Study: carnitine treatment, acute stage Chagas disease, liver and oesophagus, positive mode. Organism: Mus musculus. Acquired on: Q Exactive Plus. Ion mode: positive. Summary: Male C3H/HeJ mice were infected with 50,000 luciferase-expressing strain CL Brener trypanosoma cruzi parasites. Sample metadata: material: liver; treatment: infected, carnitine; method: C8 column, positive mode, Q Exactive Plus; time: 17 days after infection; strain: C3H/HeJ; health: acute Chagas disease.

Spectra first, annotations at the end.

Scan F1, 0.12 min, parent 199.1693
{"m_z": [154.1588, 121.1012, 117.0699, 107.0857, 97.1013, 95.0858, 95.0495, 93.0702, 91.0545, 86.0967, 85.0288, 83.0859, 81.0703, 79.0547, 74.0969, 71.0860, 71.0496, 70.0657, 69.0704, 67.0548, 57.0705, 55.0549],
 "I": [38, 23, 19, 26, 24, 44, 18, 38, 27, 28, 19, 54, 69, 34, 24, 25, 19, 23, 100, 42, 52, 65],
 "annotation": ["", "C9H13+ (C3H10O2 lost)", "", "C8H11+ (C4H12O2 lost)", "C7H13+", "C7H11+", "C6H7O+", "C7H9+", "C7H7+", "", "C4H5O2+", "C6H11+", "C6H9+", "C6H7+", "", "C5H11+", "C4H7O+", "", "C5H9+", "C5H7+", "C4H9+", "C4H7+"]}
Scan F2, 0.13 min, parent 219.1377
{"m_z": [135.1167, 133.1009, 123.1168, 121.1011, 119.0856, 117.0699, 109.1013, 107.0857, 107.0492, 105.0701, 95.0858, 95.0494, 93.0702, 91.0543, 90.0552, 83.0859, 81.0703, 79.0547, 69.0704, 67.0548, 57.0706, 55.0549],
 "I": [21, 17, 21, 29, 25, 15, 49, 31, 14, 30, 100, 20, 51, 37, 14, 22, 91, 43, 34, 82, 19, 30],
 "annotation": ["C10H15+ (C4H4O2 lost)", "C10H13+ (C4H6O2 lost)", "C9H15+ (C5H4O2 lost)", "C9H13+ (C5H6O2 lost)", "C9H11+", "C9H9+", "C8H13+", "C8H11+", "C7H7O+", "C8H9+", "C7H11+", "C6H7O+", "C7H9+", "C7H7+", "", "C6H11+", "C6H9+", "C6H7+", "C5H9+", "C5H7+", "C4H9+", "C4H7+"]}
Scan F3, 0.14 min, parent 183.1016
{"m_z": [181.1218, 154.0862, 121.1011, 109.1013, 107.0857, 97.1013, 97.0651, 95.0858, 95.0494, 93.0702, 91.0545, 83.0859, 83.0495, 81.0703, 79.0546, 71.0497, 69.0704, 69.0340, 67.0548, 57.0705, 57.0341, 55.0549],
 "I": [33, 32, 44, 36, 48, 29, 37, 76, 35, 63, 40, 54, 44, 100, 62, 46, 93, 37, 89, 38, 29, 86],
 "annotation": ["", "", "C9H13+ (CH2O3 lost)", "C8H13+ (C2H2O3 lost)", "C8H11+ (C2H4O3 lost)", "C7H13+ (C3H2O3 lost)", "C6H9O+ (C4H6O2 lost)", "C7H11+ (C3H4O3 lost)", "C6H7O+ (C4H8O2 lost)", "C7H9+ (C3H6O3 lost)", "C7H7+ (C3H8O3 lost)", "C6H11+", "C5H7O+", "C6H9+", "C6H7+", "C4H7O+", "C5H9+", "C4H5O+", "C5H7+", "C4H9+", "C3H5O+", "C4H7+"]}
Scan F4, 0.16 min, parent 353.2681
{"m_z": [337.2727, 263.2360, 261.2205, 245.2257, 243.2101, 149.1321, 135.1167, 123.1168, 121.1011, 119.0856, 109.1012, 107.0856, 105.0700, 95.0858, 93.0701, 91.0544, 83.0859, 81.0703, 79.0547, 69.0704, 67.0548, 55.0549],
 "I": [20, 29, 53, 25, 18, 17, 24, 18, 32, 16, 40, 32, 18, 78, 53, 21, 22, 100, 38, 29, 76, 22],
 "annotation": ["", "", "C18H29O+ (C3H8O3 lost)", "C18H29+", "C18H27+", "C11H17+", "C10H15+", "C9H15+", "C9H13+", "C9H11+", "C8H13+", "C8H11+", "C8H9+", "C7H11+", "C7H9+", "C7H7+", "C6H11+", "C6H9+", "C6H7+", "C5H9+", "C5H7+", "C4H7+"]}
Scan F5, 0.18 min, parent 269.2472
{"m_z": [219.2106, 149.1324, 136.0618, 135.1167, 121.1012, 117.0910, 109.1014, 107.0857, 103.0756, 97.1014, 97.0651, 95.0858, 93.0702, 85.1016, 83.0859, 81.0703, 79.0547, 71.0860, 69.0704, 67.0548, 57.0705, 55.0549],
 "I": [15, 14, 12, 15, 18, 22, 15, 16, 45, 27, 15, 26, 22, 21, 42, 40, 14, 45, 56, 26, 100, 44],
 "annotation": ["C16H27+ (CH6O2 lost)", "", "", "C10H15+", "C9H13+", "", "C8H13+", "C8H11+", "", "C7H13+", "C6H9O+", "C7H11+", "C7H9+", "C6H13+", "C6H11+", "C6H9+", "C6H7+", "C5H11+", "C5H9+", "C5H7+", "C4H9+", "C4H7+"]}

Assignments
F1 (199.1693): Formula only (level 4): ion C12H23O2+; adduct uncertain.
F2 (219.1377): Composition C14H19O2+; not identified further.
F3 (183.1016): The ion is best explained as C10H15O3+.
F4 (353.2681): [M+H]+ of MG 18:3, C21H36O4.
F5 (269.2472): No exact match. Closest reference: 16-hydroxypalmitic acid, O=C(O)CCCCCCCCCCCCCCCO ([M+H-H2O]+ 255.2319), shifted by +14.0157 (+CH2). Ion formula C17H33O2+. Suggests one more CH2 (methylated form or homolog). Treat the relationship as a lead only.
